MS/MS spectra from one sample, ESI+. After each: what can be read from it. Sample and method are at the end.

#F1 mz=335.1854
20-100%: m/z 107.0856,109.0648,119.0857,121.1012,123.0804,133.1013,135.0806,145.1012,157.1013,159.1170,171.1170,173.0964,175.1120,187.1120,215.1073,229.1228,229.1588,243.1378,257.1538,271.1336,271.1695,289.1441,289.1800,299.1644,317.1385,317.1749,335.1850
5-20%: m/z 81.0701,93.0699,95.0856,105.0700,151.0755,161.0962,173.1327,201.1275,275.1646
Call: The ion is C19H27O5+. Confidence 1.00. tR 440 s.
Annotated peaks: 335.1850: C19H27O5+ (precursor); 317.1749: C19H25O4+ (H2O lost); 299.1644: C19H23O3+ (2 H2O lost); 289.1800: C18H25O3+ (CH2O2 lost); 289.1441: C17H21O4+ (C2H6O lost); 275.1646: C17H23O3+ (C2H4O2 lost); 271.1695: C18H23O2+ (CH2O2 + H2O lost); 271.1336: C17H19O3+ (C2H8O2 lost); 257.1538: C17H21O2+ (C2H6O3 lost); 243.1378: C16H19O2+ (C3H8O3 lost); 229.1588: C16H21O+ (C3H6O4 lost); 229.1228: C15H17O2+ (C4H10O3 lost); 215.1073: C14H15O2+ (C5H12O3 lost); 201.1275: C14H17O+ (C5H10O4 lost); 187.1120: C13H15O+ (C6H12O4 lost); 175.1120: C12H15O+ (C7H12O4 lost); 173.1327: C13H17+ (C6H10O5 lost); 173.0964: C12H13O+ (C7H14O4 lost); 171.1170: C13H15+ (C6H12O5 lost); 161.0962: C11H13O+ (C8H14O4 lost); 159.1170: C12H15+ (C7H12O5 lost); 157.1013: C12H13+ (C7H14O5 lost); 151.0755: C9H11O2+ (C10H16O3 lost); 145.1012: C11H13+ (C8H14O5 lost); 135.0806: C9H11O+; 133.1013: C10H13+; 123.0804: C8H11O+; 121.1012: C9H13+; 119.0857: C9H11+; 109.0648: C7H9O+; 107.0856: C8H11+; 105.0700: C8H9+; 95.0856: C7H11+; 93.0699: C7H9+; 81.0701: C6H9+

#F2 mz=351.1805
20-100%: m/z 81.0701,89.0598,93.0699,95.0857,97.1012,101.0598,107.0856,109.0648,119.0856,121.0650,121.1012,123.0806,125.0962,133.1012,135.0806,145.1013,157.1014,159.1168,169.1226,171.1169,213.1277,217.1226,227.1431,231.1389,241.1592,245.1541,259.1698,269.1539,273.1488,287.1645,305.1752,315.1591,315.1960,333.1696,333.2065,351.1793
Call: C19H27O6+; most likely C19H26O6 as [M+H]+. No structure assigned. Confidence 0.90. tR 441 s.
Annotated peaks: 351.1793: C19H27O6+ (precursor); 333.1696: C19H25O5+ (H2O lost); 315.1591: C19H23O4+ (2 H2O lost); 305.1752: C18H25O4+ (CH2O2 lost); 287.1645: C18H23O3+ (CH2O2 + H2O lost); 273.1488: C17H21O3+ (C2H6O3 lost); 269.1539: C18H21O2+ (CH6O4 lost); 259.1698: C17H23O2+ (C2H4O4 lost); 245.1541: C16H21O2+ (C3H6O4 lost); 241.1592: C17H21O+ (C2H6O5 lost); 231.1389: C15H19O2+ (C4H8O4 lost); 227.1431: C16H19O+ (C3H8O5 lost); 217.1226: C14H17O2+ (C5H10O4 lost); 213.1277: C15H17O+ (C4H10O5 lost); 171.1169: C13H15+ (C6H12O6 lost); 169.1226: C10H17O2+ (C9H10O4 lost); 159.1168: C12H15+ (C7H12O6 lost); 157.1014: C12H13+ (C7H14O6 lost); 145.1013: C11H13+; 135.0806: C9H11O+; 133.1012: C10H13+; 125.0962: C8H13O+; 123.0806: C8H11O+; 121.1012: C9H13+; 121.0650: C8H9O+; 119.0856: C9H11+; 109.0648: C7H9O+; 107.0856: C8H11+; 101.0598: C5H9O2+; 97.1012: C7H13+; 95.0857: C7H11+; 93.0699: C7H9+; 89.0598: C4H9O2+; 81.0701: C6H9+

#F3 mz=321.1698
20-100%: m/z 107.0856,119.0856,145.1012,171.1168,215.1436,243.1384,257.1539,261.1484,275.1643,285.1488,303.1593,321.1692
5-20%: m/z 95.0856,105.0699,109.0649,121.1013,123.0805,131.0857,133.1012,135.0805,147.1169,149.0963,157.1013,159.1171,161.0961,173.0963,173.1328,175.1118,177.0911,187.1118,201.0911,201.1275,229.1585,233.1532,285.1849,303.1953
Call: C18H25O5+; most likely C18H24O5 as [M+H]+. No structure assigned. Confidence 0.90. tR 442 s.
Annotated peaks: 321.1692: C18H25O5+ (precursor); 303.1593: C18H23O4+ (H2O lost); 285.1488: C18H21O3+ (2 H2O lost); 275.1643: C17H23O3+ (CH2O2 lost); 261.1484: C16H21O3+ (C2H4O2 lost); 257.1539: C17H21O2+ (CH2O2 + H2O lost); 243.1384: C16H19O2+ (C2H6O3 lost); 233.1532: C15H21O2+ (C3H4O3 lost); 229.1585: C16H21O+ (C2H4O4 lost); 215.1436: C15H19O+ (C3H6O4 lost); 201.1275: C14H17O+ (C4H8O4 lost); 201.0911: C13H13O2+ (C5H12O3 lost); 187.1118: C13H15O+ (C5H10O4 lost); 177.0911: C11H13O2+ (C7H12O3 lost); 175.1118: C12H15O+ (C6H10O4 lost); 173.1328: C13H17+ (C5H8O5 lost); 173.0963: C12H13O+ (C6H12O4 lost); 171.1168: C13H15+ (C5H10O5 lost); 161.0961: C11H13O+ (C7H12O4 lost); 159.1171: C12H15+ (C6H10O5 lost); 157.1013: C12H13+ (C6H12O5 lost); 149.0963: C10H13O+ (C8H12O4 lost); 147.1169: C11H15+ (C7H10O5 lost); 145.1012: C11H13+ (C7H12O5 lost); 135.0805: C9H11O+ (C9H14O4 lost); 133.1012: C10H13+ (C8H12O5 lost); 131.0857: C10H11+ (C8H14O5 lost); 123.0805: C8H11O+ (C10H14O4 lost); 121.1013: C9H13+; 119.0856: C9H11+; 109.0649: C7H9O+; 107.0856: C8H11+; 105.0699: C8H9+; 95.0856: C7H11+

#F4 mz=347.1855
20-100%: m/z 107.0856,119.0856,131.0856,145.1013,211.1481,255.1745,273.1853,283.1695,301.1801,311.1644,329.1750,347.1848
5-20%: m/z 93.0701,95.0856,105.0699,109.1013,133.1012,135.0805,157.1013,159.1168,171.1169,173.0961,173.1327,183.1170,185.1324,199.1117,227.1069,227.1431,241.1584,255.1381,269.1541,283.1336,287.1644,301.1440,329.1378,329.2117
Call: The ion is C20H27O5+. Confidence 1.00. tR 442 s.
Annotated peaks: 347.1848: C20H27O5+ (precursor); 329.1750: C20H25O4+ (H2O lost); 311.1644: C20H23O3+ (2 H2O lost); 301.1801: C19H25O3+ (CH2O2 lost); 301.1440: C18H21O4+ (C2H6O lost); 287.1644: C18H23O3+ (C2H4O2 lost); 283.1695: C19H23O2+ (CH2O2 + H2O lost); 283.1336: C18H19O3+ (C2H8O2 lost); 273.1853: C18H25O2+ (C2H2O3 lost); 269.1541: C18H21O2+ (C2H6O3 lost); 255.1745: C18H23O+ (C2H4O4 lost); 255.1381: C17H19O2+ (C3H8O3 lost); 241.1584: C17H21O+ (C3H6O4 lost); 227.1431: C16H19O+ (C4H8O4 lost); 227.1069: C15H15O2+ (C5H12O3 lost); 211.1481: C16H19+ (C4H8O5 lost); 199.1117: C14H15O+ (C6H12O4 lost); 185.1324: C14H17+ (C6H10O5 lost); 183.1170: C14H15+ (C6H12O5 lost); 173.1327: C13H17+ (C7H10O5 lost); 173.0961: C12H13O+ (C8H14O4 lost); 171.1169: C13H15+ (C7H12O5 lost); 159.1168: C12H15+ (C8H12O5 lost); 157.1013: C12H13+ (C8H14O5 lost); 145.1013: C11H13+; 135.0805: C9H11O+; 133.1012: C10H13+; 131.0856: C10H11+; 119.0856: C9H11+; 109.1013: C8H13+; 107.0856: C8H11+; 105.0699: C8H9+; 95.0856: C7H11+; 93.0701: C7H9+

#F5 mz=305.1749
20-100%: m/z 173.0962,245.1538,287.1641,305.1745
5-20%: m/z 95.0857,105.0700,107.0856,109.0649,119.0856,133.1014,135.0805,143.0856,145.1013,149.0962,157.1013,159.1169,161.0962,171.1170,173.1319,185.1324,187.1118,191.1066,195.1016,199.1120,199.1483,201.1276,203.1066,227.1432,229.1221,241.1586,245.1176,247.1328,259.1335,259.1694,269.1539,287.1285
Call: The ion is C18H25O4+. Confidence 1.00. tR 443 s.
Annotated peaks: 305.1745: C18H25O4+ (precursor); 287.1641: C18H23O3+ (H2O lost); 269.1539: C18H21O2+ (2 H2O lost); 259.1694: C17H23O2+ (CH2O2 lost); 259.1335: C16H19O3+ (C2H6O lost); 247.1328: C15H19O3+ (C3H6O lost); 245.1538: C16H21O2+ (C2H4O2 lost); 245.1176: C15H17O3+ (C3H8O lost); 241.1586: C17H21O+ (CH2O2 + H2O lost); 229.1221: C15H17O2+ (C3H8O2 lost); 227.1432: C16H19O+ (C2H6O3 lost); 203.1066: C13H15O2+ (C5H10O2 lost); 201.1276: C14H17O+ (C4H8O3 lost); 199.1483: C15H19+ (C3H6O4 lost); 199.1120: C14H15O+ (C4H10O3 lost); 195.1016: C11H15O3+ (C7H10O lost); 191.1066: C12H15O2+ (C6H10O2 lost); 187.1118: C13H15O+ (C5H10O3 lost); 185.1324: C14H17+ (C4H8O4 lost); 173.1319: C13H17+ (C5H8O4 lost); 173.0962: C12H13O+ (C6H12O3 lost); 171.1170: C13H15+ (C5H10O4 lost); 161.0962: C11H13O+ (C7H12O3 lost); 159.1169: C12H15+ (C6H10O4 lost); 157.1013: C12H13+ (C6H12O4 lost); 149.0962: C10H13O+ (C8H12O3 lost); 145.1013: C11H13+ (C7H12O4 lost); 143.0856: C11H11+ (C7H14O4 lost); 135.0805: C9H11O+ (C9H14O3 lost); 133.1014: C10H13+ (C8H12O4 lost); 119.0856: C9H11+ (C9H14O4 lost); 109.0649: C7H9O+ (C11H16O3 lost); 107.0856: C8H11+ (C10H14O4 lost); 105.0700: C8H9+; 95.0857: C7H11+

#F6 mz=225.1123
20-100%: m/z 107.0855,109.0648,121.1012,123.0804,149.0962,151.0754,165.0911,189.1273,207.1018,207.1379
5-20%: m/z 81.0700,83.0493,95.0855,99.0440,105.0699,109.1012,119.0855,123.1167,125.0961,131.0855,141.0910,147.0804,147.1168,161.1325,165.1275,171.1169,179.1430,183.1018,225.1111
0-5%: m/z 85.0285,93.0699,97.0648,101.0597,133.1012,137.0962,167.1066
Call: The ion is C12H17O4+. Confidence 1.00. tR 445 s.
Annotated peaks: 225.1111: C12H17O4+ (precursor); 207.1018: C12H15O3+ (H2O lost); 183.1018: C10H15O3+ (C2H2O lost); 167.1066: C10H15O2+ (C2H2O2 lost); 165.0911: C10H13O2+ (C2H4O2 lost); 151.0754: C9H11O2+ (C3H6O2 lost); 149.0962: C10H13O+ (C2H4O3 lost); 147.1168: C11H15+ (CH2O4 lost); 147.0804: C10H11O+ (C2H6O3 lost); 141.0910: C8H13O2+ (C4H4O2 lost); 137.0962: C9H13O+ (C3H4O3 lost); 133.1012: C10H13+ (C2H4O4 lost); 131.0855: C10H11+ (C2H6O4 lost); 125.0961: C8H13O+ (C4H4O3 lost); 123.1167: C9H15+ (C3H2O4 lost); 123.0804: C8H11O+ (C4H6O3 lost); 121.1012: C9H13+ (C3H4O4 lost); 119.0855: C9H11+ (C3H6O4 lost); 109.1012: C8H13+ (C4H4O4 lost); 109.0648: C7H9O+ (C5H8O3 lost); 107.0855: C8H11+ (C4H6O4 lost); 105.0699: C8H9+ (C4H8O4 lost); 101.0597: C5H9O2+ (C7H8O2 lost); 99.0440: C5H7O2+ (C7H10O2 lost); 97.0648: C6H9O+ (C6H8O3 lost); 95.0855: C7H11+ (C5H6O4 lost); 93.0699: C7H9+ (C5H8O4 lost); 85.0285: C4H5O2+ (C8H12O2 lost); 83.0493: C5H7O+ (C7H10O3 lost); 81.0700: C6H9+ (C6H8O4 lost)

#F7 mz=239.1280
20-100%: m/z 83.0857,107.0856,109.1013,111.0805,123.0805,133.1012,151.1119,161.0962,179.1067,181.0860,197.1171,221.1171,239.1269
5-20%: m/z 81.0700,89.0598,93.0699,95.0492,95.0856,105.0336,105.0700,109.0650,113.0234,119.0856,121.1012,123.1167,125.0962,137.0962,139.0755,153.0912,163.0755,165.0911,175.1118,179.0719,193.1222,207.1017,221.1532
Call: The ion is C13H19O4+. Confidence 1.00. tR 446 s.
Annotated peaks: 239.1269: C13H19O4+ (precursor); 221.1171: C13H17O3+ (H2O lost); 207.1017: C12H15O3+ (CH4O lost); 197.1171: C11H17O3+ (C2H2O lost); 193.1222: C12H17O2+ (CH2O2 lost); 181.0860: C10H13O3+ (C3H6O lost); 179.1067: C11H15O2+ (C2H4O2 lost); 175.1118: C12H15O+ (CH2O2 + H2O lost); 165.0911: C10H13O2+ (C3H6O2 lost); 163.0755: C10H11O2+ (C3H8O2 lost); 161.0962: C11H13O+ (C2H6O3 lost); 153.0912: C9H13O2+ (C4H6O2 lost); 151.1119: C10H15O+ (C3H4O3 lost); 139.0755: C8H11O2+ (C5H8O2 lost); 137.0962: C9H13O+ (C4H6O3 lost); 133.1012: C10H13+ (C3H6O4 lost); 125.0962: C8H13O+ (C5H6O3 lost); 123.1167: C9H15+ (C4H4O4 lost); 123.0805: C8H11O+ (C5H8O3 lost); 121.1012: C9H13+ (C4H6O4 lost); 119.0856: C9H11+ (C4H8O4 lost); 113.0234: C5H5O3+ (C8H14O lost); 111.0805: C7H11O+ (C6H8O3 lost); 109.1013: C8H13+ (C5H6O4 lost); 109.0650: C7H9O+ (C6H10O3 lost); 107.0856: C8H11+ (C5H8O4 lost); 105.0700: C8H9+ (C5H10O4 lost); 105.0336: C7H5O+ (C6H14O3 lost); 95.0856: C7H11+ (C6H8O4 lost); 95.0492: C6H7O+ (C7H12O3 lost); 93.0699: C7H9+ (C6H10O4 lost); 89.0598: C4H9O2+ (C9H10O2 lost); 83.0857: C6H11+ (C7H8O4 lost); 81.0700: C6H9+ (C7H10O4 lost)

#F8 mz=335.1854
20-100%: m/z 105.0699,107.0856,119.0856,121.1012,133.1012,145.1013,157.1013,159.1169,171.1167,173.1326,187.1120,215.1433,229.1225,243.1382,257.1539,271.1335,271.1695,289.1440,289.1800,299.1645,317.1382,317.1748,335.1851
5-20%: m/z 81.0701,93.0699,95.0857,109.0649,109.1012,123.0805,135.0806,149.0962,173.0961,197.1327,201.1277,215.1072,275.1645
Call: The ion is C19H27O5+. Confidence 1.00. tR 447 s.
Annotated peaks: 335.1851: C19H27O5+ (precursor); 317.1748: C19H25O4+ (H2O lost); 299.1645: C19H23O3+ (2 H2O lost); 289.1800: C18H25O3+ (CH2O2 lost); 289.1440: C17H21O4+ (C2H6O lost); 275.1645: C17H23O3+ (C2H4O2 lost); 271.1695: C18H23O2+ (CH2O2 + H2O lost); 271.1335: C17H19O3+ (C2H8O2 lost); 257.1539: C17H21O2+ (C2H6O3 lost); 243.1382: C16H19O2+ (C3H8O3 lost); 229.1225: C15H17O2+ (C4H10O3 lost); 215.1433: C15H19O+ (C4H8O4 lost); 215.1072: C14H15O2+ (C5H12O3 lost); 201.1277: C14H17O+ (C5H10O4 lost); 197.1327: C15H17+ (C4H10O5 lost); 187.1120: C13H15O+ (C6H12O4 lost); 173.1326: C13H17+ (C6H10O5 lost); 173.0961: C12H13O+ (C7H14O4 lost); 171.1167: C13H15+ (C6H12O5 lost); 159.1169: C12H15+ (C7H12O5 lost); 157.1013: C12H13+ (C7H14O5 lost); 149.0962: C10H13O+ (C9H14O4 lost); 145.1013: C11H13+ (C8H14O5 lost); 135.0806: C9H11O+; 133.1012: C10H13+; 123.0805: C8H11O+; 121.1012: C9H13+; 119.0856: C9H11+; 109.1012: C8H13+; 109.0649: C7H9O+; 107.0856: C8H11+; 105.0699: C8H9+; 95.0857: C7H11+; 93.0699: C7H9+; 81.0701: C6H9+

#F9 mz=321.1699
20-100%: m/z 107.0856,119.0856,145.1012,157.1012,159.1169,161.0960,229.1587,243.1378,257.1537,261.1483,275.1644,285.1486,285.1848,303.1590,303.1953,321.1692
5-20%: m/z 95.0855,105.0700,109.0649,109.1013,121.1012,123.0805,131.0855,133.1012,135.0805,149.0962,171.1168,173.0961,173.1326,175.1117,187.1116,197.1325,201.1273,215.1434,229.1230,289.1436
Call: The ion is C18H25O5+. Confidence 1.00. tR 449 s.
Annotated peaks: 321.1692: C18H25O5+ (precursor); 303.1590: C18H23O4+ (H2O lost); 289.1436: C17H21O4+ (CH4O lost); 285.1486: C18H21O3+ (2 H2O lost); 275.1644: C17H23O3+ (CH2O2 lost); 261.1483: C16H21O3+ (C2H4O2 lost); 257.1537: C17H21O2+ (CH2O2 + H2O lost); 243.1378: C16H19O2+ (C2H6O3 lost); 229.1587: C16H21O+ (C2H4O4 lost); 229.1230: C15H17O2+ (C3H8O3 lost); 215.1434: C15H19O+ (C3H6O4 lost); 201.1273: C14H17O+ (C4H8O4 lost); 197.1325: C15H17+ (C3H8O5 lost); 187.1116: C13H15O+ (C5H10O4 lost); 175.1117: C12H15O+ (C6H10O4 lost); 173.1326: C13H17+ (C5H8O5 lost); 173.0961: C12H13O+ (C6H12O4 lost); 171.1168: C13H15+ (C5H10O5 lost); 161.0960: C11H13O+ (C7H12O4 lost); 159.1169: C12H15+ (C6H10O5 lost); 157.1012: C12H13+ (C6H12O5 lost); 149.0962: C10H13O+ (C8H12O4 lost); 145.1012: C11H13+ (C7H12O5 lost); 135.0805: C9H11O+ (C9H14O4 lost); 133.1012: C10H13+ (C8H12O5 lost); 131.0855: C10H11+ (C8H14O5 lost); 123.0805: C8H11O+ (C10H14O4 lost); 121.1012: C9H13+; 119.0856: C9H11+; 109.1013: C8H13+; 109.0649: C7H9O+; 107.0856: C8H11+; 105.0700: C8H9+; 95.0855: C7H11+

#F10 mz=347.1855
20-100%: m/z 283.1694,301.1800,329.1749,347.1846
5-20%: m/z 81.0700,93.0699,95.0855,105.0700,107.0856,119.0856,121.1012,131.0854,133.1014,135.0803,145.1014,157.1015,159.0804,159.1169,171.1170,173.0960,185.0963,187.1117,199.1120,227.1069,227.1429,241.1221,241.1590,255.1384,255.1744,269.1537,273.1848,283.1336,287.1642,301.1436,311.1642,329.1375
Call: The ion is C20H27O5+. Confidence 1.00. tR 450 s.
Annotated peaks: 347.1846: C20H27O5+ (precursor); 329.1749: C20H25O4+ (H2O lost); 311.1642: C20H23O3+ (2 H2O lost); 301.1800: C19H25O3+ (CH2O2 lost); 301.1436: C18H21O4+ (C2H6O lost); 287.1642: C18H23O3+ (C2H4O2 lost); 283.1694: C19H23O2+ (CH2O2 + H2O lost); 283.1336: C18H19O3+ (C2H8O2 lost); 273.1848: C18H25O2+ (C2H2O3 lost); 269.1537: C18H21O2+ (C2H6O3 lost); 255.1744: C18H23O+ (C2H4O4 lost); 255.1384: C17H19O2+ (C3H8O3 lost); 241.1590: C17H21O+ (C3H6O4 lost); 241.1221: C16H17O2+ (C4H10O3 lost); 227.1429: C16H19O+ (C4H8O4 lost); 227.1069: C15H15O2+ (C5H12O3 lost); 199.1120: C14H15O+ (C6H12O4 lost); 187.1117: C13H15O+ (C7H12O4 lost); 185.0963: C13H13O+ (C7H14O4 lost); 173.0960: C12H13O+ (C8H14O4 lost); 171.1170: C13H15+ (C7H12O5 lost); 159.1169: C12H15+ (C8H12O5 lost); 159.0804: C11H11O+ (C9H16O4 lost); 157.1015: C12H13+ (C8H14O5 lost); 145.1014: C11H13+; 135.0803: C9H11O+; 133.1014: C10H13+; 131.0854: C10H11+; 121.1012: C9H13+; 119.0856: C9H11+; 107.0856: C8H11+; 105.0700: C8H9+; 95.0855: C7H11+; 93.0699: C7H9+; 81.0700: C6H9+

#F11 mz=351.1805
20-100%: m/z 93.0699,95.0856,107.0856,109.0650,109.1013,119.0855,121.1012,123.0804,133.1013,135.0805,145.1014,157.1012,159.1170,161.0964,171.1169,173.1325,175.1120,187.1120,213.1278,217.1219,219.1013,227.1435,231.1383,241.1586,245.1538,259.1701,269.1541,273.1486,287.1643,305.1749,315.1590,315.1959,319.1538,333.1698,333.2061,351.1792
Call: C19H27O6+; most likely C19H26O6 as [M+H]+. No structure assigned. Confidence 0.89. tR 450 s.
Annotated peaks: 351.1792: C19H27O6+ (precursor); 333.1698: C19H25O5+ (H2O lost); 319.1538: C18H23O5+ (CH4O lost); 315.1590: C19H23O4+ (2 H2O lost); 305.1749: C18H25O4+ (CH2O2 lost); 287.1643: C18H23O3+ (CH2O2 + H2O lost); 273.1486: C17H21O3+ (C2H6O3 lost); 269.1541: C18H21O2+ (CH6O4 lost); 259.1701: C17H23O2+ (C2H4O4 lost); 245.1538: C16H21O2+ (C3H6O4 lost); 241.1586: C17H21O+ (C2H6O5 lost); 231.1383: C15H19O2+ (C4H8O4 lost); 227.1435: C16H19O+ (C3H8O5 lost); 219.1013: C13H15O3+ (C6H12O3 lost); 217.1219: C14H17O2+ (C5H10O4 lost); 213.1278: C15H17O+ (C4H10O5 lost); 187.1120: C13H15O+ (C6H12O5 lost); 175.1120: C12H15O+ (C7H12O5 lost); 173.1325: C13H17+ (C6H10O6 lost); 171.1169: C13H15+ (C6H12O6 lost); 161.0964: C11H13O+ (C8H14O5 lost); 159.1170: C12H15+ (C7H12O6 lost); 157.1012: C12H13+ (C7H14O6 lost); 145.1014: C11H13+; 135.0805: C9H11O+; 133.1013: C10H13+; 123.0804: C8H11O+; 121.1012: C9H13+; 119.0855: C9H11+; 109.1013: C8H13+; 109.0650: C7H9O+; 107.0856: C8H11+; 95.0856: C7H11+; 93.0699: C7H9+

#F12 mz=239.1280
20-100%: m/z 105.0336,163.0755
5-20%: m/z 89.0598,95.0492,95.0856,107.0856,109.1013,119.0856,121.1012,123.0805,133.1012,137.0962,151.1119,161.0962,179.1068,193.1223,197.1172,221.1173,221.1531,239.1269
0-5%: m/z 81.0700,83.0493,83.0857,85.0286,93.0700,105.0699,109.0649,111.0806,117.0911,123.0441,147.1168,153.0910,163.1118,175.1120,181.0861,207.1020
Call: C13H19O4+; most likely C13H18O4 as [M+H]+. No structure assigned. Likely class: Benzene and substituted derivatives. Confidence 0.97. tR 452 s.
Structure candidates for C13H18O4 [M+H]+, most likely first: 0.15 1-(2-hydroxypropoxy)propan-2-yl benzoate, CC(O)COCC(C)OC(=O)c1ccccc1; 0.04 3-(3-hydroxypropoxy)propyl benzoate, O=C(OCCCOCCCO)c1ccccc1; 0.81 none of these
Annotated peaks: 239.1269: C13H19O4+ (precursor); 221.1173: C13H17O3+ (H2O lost); 197.1172: C11H17O3+ (C2H2O lost); 193.1223: C12H17O2+ (CH2O2 lost); 181.0861: C10H13O3+ (C3H6O lost); 179.1068: C11H15O2+ (C2H4O2 lost); 175.1120: C12H15O+ (CH2O2 + H2O lost); 163.1118: C11H15O+ (C2H4O3 lost); 163.0755: C10H11O2+ (C3H8O2 lost); 161.0962: C11H13O+ (C2H6O3 lost); 153.0910: C9H13O2+ (C4H6O2 lost); 151.1119: C10H15O+ (C3H4O3 lost); 137.0962: C9H13O+ (C4H6O3 lost); 133.1012: C10H13+ (C3H6O4 lost); 123.0805: C8H11O+ (C5H8O3 lost); 121.1012: C9H13+ (C4H6O4 lost); 119.0856: C9H11+ (C4H8O4 lost); 117.0911: C6H13O2+ (C7H6O2 lost); 111.0806: C7H11O+ (C6H8O3 lost); 109.1013: C8H13+ (C5H6O4 lost); 109.0649: C7H9O+ (C6H10O3 lost); 107.0856: C8H11+ (C5H8O4 lost); 105.0699: C8H9+ (C5H10O4 lost); 105.0336: C7H5O+ (C6H14O3 lost); 95.0856: C7H11+ (C6H8O4 lost); 95.0492: C6H7O+ (C7H12O3 lost); 89.0598: C4H9O2+ (C9H10O2 lost); 83.0857: C6H11+ (C7H8O4 lost); 83.0493: C5H7O+ (C8H12O3 lost)

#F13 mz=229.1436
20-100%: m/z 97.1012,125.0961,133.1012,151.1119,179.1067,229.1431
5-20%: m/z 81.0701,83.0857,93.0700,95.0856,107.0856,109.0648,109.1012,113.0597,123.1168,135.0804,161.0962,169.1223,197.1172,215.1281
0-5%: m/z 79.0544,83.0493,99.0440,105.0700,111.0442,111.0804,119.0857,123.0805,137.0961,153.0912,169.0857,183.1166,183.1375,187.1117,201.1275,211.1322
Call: The ion is C12H21O4+. Confidence 1.00. tR 452 s.
Annotated peaks: 229.1431: C12H21O4+ (precursor); 215.1281: C11H19O4+ (CH2 lost); 211.1322: C12H19O3+ (H2O lost); 197.1172: C11H17O3+ (CH4O lost); 183.1375: C11H19O2+ (CH2O2 lost); 179.1067: C11H15O2+ (CH6O2 lost); 169.1223: C10H17O2+ (C2H4O2 lost); 169.0857: C9H13O3+ (C3H8O lost); 161.0962: C11H13O+ (CH8O3 lost); 153.0912: C9H13O2+ (C3H8O2 lost); 151.1119: C10H15O+ (C2H6O3 lost); 137.0961: C9H13O+ (C3H8O3 lost); 135.0804: C9H11O+ (C3H10O3 lost); 133.1012: C10H13+ (C2H8O4 lost); 125.0961: C8H13O+ (C4H8O3 lost); 123.1168: C9H15+ (C3H6O4 lost); 123.0805: C8H11O+ (C4H10O3 lost); 119.0857: C9H11+ (C3H10O4 lost); 113.0597: C6H9O2+ (C6H12O2 lost); 111.0804: C7H11O+ (C5H10O3 lost); 111.0442: C6H7O2+ (C6H14O2 lost); 109.1012: C8H13+ (C4H8O4 lost); 109.0648: C7H9O+ (C5H12O3 lost); 107.0856: C8H11+ (C4H10O4 lost); 105.0700: C8H9+ (C4H12O4 lost); 99.0440: C5H7O2+ (C7H14O2 lost); 97.1012: C7H13+ (C5H8O4 lost); 95.0856: C7H11+ (C5H10O4 lost); 93.0700: C7H9+ (C5H12O4 lost); 83.0857: C6H11+ (C6H10O4 lost); 83.0493: C5H7O+ (C7H14O3 lost); 81.0701: C6H9+ (C6H12O4 lost); 79.0544: C6H7+ (C6H14O4 lost)

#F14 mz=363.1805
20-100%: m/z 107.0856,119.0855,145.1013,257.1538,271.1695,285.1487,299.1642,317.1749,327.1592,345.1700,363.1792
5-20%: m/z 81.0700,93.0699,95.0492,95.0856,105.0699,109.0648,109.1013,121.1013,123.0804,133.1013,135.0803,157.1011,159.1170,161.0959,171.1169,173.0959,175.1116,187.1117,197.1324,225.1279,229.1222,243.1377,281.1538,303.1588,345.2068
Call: C20H27O6+; most likely C20H26O6 as [M+H]+. No structure assigned. Confidence 0.92. tR 453 s.
Annotated peaks: 363.1792: C20H27O6+ (precursor); 345.1700: C20H25O5+ (H2O lost); 327.1592: C20H23O4+ (2 H2O lost); 317.1749: C19H25O4+ (CH2O2 lost); 303.1588: C18H23O4+ (C2H4O2 lost); 299.1642: C19H23O3+ (CH2O2 + H2O lost); 285.1487: C18H21O3+ (C2H6O3 lost); 281.1538: C19H21O2+ (CH6O4 lost); 271.1695: C18H23O2+ (C2H4O4 lost); 257.1538: C17H21O2+ (C3H6O4 lost); 243.1377: C16H19O2+ (C4H8O4 lost); 229.1222: C15H17O2+ (C5H10O4 lost); 225.1279: C16H17O+ (C4H10O5 lost); 197.1324: C15H17+ (C5H10O6 lost); 187.1117: C13H15O+ (C7H12O5 lost); 175.1116: C12H15O+ (C8H12O5 lost); 173.0959: C12H13O+ (C8H14O5 lost); 171.1169: C13H15+ (C7H12O6 lost); 161.0959: C11H13O+; 159.1170: C12H15+; 157.1011: C12H13+; 145.1013: C11H13+; 135.0803: C9H11O+; 133.1013: C10H13+; 123.0804: C8H11O+; 121.1013: C9H13+; 119.0855: C9H11+; 109.1013: C8H13+; 109.0648: C7H9O+; 107.0856: C8H11+; 105.0699: C8H9+; 95.0856: C7H11+; 95.0492: C6H7O+; 93.0699: C7H9+; 81.0700: C6H9+

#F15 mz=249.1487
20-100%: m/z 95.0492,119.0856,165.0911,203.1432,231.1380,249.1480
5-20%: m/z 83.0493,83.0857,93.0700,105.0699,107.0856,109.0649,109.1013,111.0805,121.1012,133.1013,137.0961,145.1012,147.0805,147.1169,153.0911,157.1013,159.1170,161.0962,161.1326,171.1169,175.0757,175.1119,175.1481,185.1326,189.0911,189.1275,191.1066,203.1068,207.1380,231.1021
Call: C15H21O3+; most likely C15H20O3 as [M+H]+. No structure assigned. Confidence 0.79. tR 454 s.
Annotated peaks: 249.1480: C15H21O3+ (precursor); 231.1380: C15H19O2+ (H2O lost); 207.1380: C13H19O2+ (C2H2O lost); 203.1432: C14H19O+ (CH2O2 lost); 203.1068: C13H15O2+ (C2H6O lost); 191.1066: C12H15O2+ (C3H6O lost); 189.1275: C13H17O+ (C2H4O2 lost); 189.0911: C12H13O2+ (C3H8O lost); 185.1326: C14H17+ (CH2O2 + H2O lost); 175.1481: C13H19+ (C2H2O3 lost); 175.1119: C12H15O+ (C3H6O2 lost); 175.0757: C11H11O2+ (C4H10O lost); 171.1169: C13H15+ (C2H6O3 lost); 165.0911: C10H13O2+ (C5H8O lost); 161.1326: C12H17+ (C3H4O3 lost); 161.0962: C11H13O+ (C4H8O2 lost); 159.1170: C12H15+ (C3H6O3 lost); 157.1013: C12H13+ (C3H8O3 lost); 153.0911: C9H13O2+ (C6H8O lost); 147.1169: C11H15+ (C4H6O3 lost); 147.0805: C10H11O+ (C5H10O2 lost); 145.1012: C11H13+ (C4H8O3 lost); 137.0961: C9H13O+ (C6H8O2 lost); 133.1013: C10H13+ (C5H8O3 lost); 121.1012: C9H13+ (C6H8O3 lost); 119.0856: C9H11+ (C6H10O3 lost); 111.0805: C7H11O+ (C8H10O2 lost); 109.1013: C8H13+ (C7H8O3 lost); 109.0649: C7H9O+ (C8H12O2 lost); 107.0856: C8H11+ (C7H10O3 lost); 105.0699: C8H9+ (C7H12O3 lost); 95.0492: C6H7O+ (C9H14O2 lost); 93.0700: C7H9+ (C8H12O3 lost); 83.0857: C6H11+ (C9H10O3 lost); 83.0493: C5H7O+ (C10H14O2 lost)

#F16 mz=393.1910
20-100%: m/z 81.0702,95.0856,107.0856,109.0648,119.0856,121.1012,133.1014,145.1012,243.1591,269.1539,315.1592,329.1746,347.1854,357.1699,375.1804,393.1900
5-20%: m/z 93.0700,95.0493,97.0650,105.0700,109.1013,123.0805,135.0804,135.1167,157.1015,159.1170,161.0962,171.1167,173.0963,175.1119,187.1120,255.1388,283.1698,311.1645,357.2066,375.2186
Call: C21H29O7+; most likely C21H28O7 as [M+H]+. No structure assigned. Confidence 0.81. tR 454 s.
Annotated peaks: 393.1900: C21H29O7+ (precursor); 375.1804: C21H27O6+ (H2O lost); 357.1699: C21H25O5+ (2 H2O lost); 347.1854: C20H27O5+ (CH2O2 lost); 329.1746: C20H25O4+ (CH2O2 + H2O lost); 315.1592: C19H23O4+ (C2H6O3 lost); 311.1645: C20H23O3+ (CH6O4 lost); 283.1698: C19H23O2+ (C2H6O5 lost); 269.1539: C18H21O2+ (C3H8O5 lost); 255.1388: C17H19O2+ (C4H10O5 lost); 243.1591: C13H23O4+ (C8H6O3 lost); 187.1120: C13H15O+; 175.1119: C12H15O+; 173.0963: C12H13O+; 171.1167: C13H15+; 161.0962: C11H13O+; 159.1170: C12H15+; 157.1015: C12H13+; 145.1012: C11H13+; 135.1167: C10H15+; 135.0804: C9H11O+; 133.1014: C10H13+; 123.0805: C8H11O+; 121.1012: C9H13+; 119.0856: C9H11+; 109.1013: C8H13+; 109.0648: C7H9O+; 107.0856: C8H11+; 105.0700: C8H9+; 97.0650: C6H9O+; 95.0856: C7H11+; 95.0493: C6H7O+; 93.0700: C7H9+; 81.0702: C6H9+

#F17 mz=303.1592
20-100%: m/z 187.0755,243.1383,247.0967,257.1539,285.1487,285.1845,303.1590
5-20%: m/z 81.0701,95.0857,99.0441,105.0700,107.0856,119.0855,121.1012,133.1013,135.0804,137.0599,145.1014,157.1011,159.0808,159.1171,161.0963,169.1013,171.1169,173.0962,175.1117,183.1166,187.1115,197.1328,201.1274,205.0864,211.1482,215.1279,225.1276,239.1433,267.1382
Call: The ion is C18H23O4+. Confidence 1.00. tR 455 s.
Annotated peaks: 303.1590: C18H23O4+ (precursor); 285.1487: C18H21O3+ (H2O lost); 267.1382: C18H19O2+ (2 H2O lost); 257.1539: C17H21O2+ (CH2O2 lost); 247.0967: C14H15O4+ (C4H8 lost); 243.1383: C16H19O2+ (C2H4O2 lost); 239.1433: C17H19O+ (CH2O2 + H2O lost); 225.1276: C16H17O+ (C2H6O3 lost); 215.1279: C11H19O4+ (C7H4 lost); 211.1482: C16H19+ (C2H4O4 lost); 205.0864: C12H13O3+ (C6H10O lost); 201.1274: C14H17O+ (C4H6O3 lost); 197.1328: C15H17+ (C3H6O4 lost); 187.1115: C13H15O+ (C5H8O3 lost); 187.0755: C12H11O2+ (C6H12O2 lost); 183.1166: C14H15+ (C4H8O4 lost); 175.1117: C12H15O+ (C6H8O3 lost); 173.0962: C12H13O+ (C6H10O3 lost); 171.1169: C13H15+ (C5H8O4 lost); 169.1013: C13H13+ (C5H10O4 lost); 161.0963: C11H13O+ (C7H10O3 lost); 159.1171: C12H15+ (C6H8O4 lost); 159.0808: C11H11O+ (C7H12O3 lost); 157.1011: C12H13+ (C6H10O4 lost); 145.1014: C11H13+ (C7H10O4 lost); 137.0599: C8H9O2+ (C10H14O2 lost); 135.0804: C9H11O+ (C9H12O3 lost); 133.1013: C10H13+ (C8H10O4 lost); 121.1012: C9H13+ (C9H10O4 lost); 119.0855: C9H11+ (C9H12O4 lost); 107.0856: C8H11+ (C10H12O4 lost); 105.0700: C8H9+ (C10H14O4 lost); 99.0441: C5H7O2+; 95.0857: C7H11+; 81.0701: C6H9+

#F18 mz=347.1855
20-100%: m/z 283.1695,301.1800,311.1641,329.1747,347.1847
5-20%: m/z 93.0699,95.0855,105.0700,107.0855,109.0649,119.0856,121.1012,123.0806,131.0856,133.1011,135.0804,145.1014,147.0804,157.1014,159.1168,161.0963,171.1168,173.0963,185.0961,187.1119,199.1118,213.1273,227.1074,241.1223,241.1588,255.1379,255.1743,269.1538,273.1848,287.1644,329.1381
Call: The ion is C20H27O5+. Confidence 1.00. tR 456 s.
Annotated peaks: 347.1847: C20H27O5+ (precursor); 329.1747: C20H25O4+ (H2O lost); 311.1641: C20H23O3+ (2 H2O lost); 301.1800: C19H25O3+ (CH2O2 lost); 287.1644: C18H23O3+ (C2H4O2 lost); 283.1695: C19H23O2+ (CH2O2 + H2O lost); 273.1848: C18H25O2+ (C2H2O3 lost); 269.1538: C18H21O2+ (C2H6O3 lost); 255.1743: C18H23O+ (C2H4O4 lost); 255.1379: C17H19O2+ (C3H8O3 lost); 241.1588: C17H21O+ (C3H6O4 lost); 241.1223: C16H17O2+ (C4H10O3 lost); 227.1074: C15H15O2+ (C5H12O3 lost); 213.1273: C15H17O+ (C5H10O4 lost); 199.1118: C14H15O+ (C6H12O4 lost); 187.1119: C13H15O+ (C7H12O4 lost); 185.0961: C13H13O+ (C7H14O4 lost); 173.0963: C12H13O+ (C8H14O4 lost); 171.1168: C13H15+ (C7H12O5 lost); 161.0963: C11H13O+ (C9H14O4 lost); 159.1168: C12H15+ (C8H12O5 lost); 157.1014: C12H13+ (C8H14O5 lost); 147.0804: C10H11O+; 145.1014: C11H13+; 135.0804: C9H11O+; 133.1011: C10H13+; 131.0856: C10H11+; 123.0806: C8H11O+; 121.1012: C9H13+; 119.0856: C9H11+; 109.0649: C7H9O+; 107.0855: C8H11+; 105.0700: C8H9+; 95.0855: C7H11+; 93.0699: C7H9+

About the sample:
Source given for the study: environmental samples
Mass spectrometer: Q Exactive
Preparation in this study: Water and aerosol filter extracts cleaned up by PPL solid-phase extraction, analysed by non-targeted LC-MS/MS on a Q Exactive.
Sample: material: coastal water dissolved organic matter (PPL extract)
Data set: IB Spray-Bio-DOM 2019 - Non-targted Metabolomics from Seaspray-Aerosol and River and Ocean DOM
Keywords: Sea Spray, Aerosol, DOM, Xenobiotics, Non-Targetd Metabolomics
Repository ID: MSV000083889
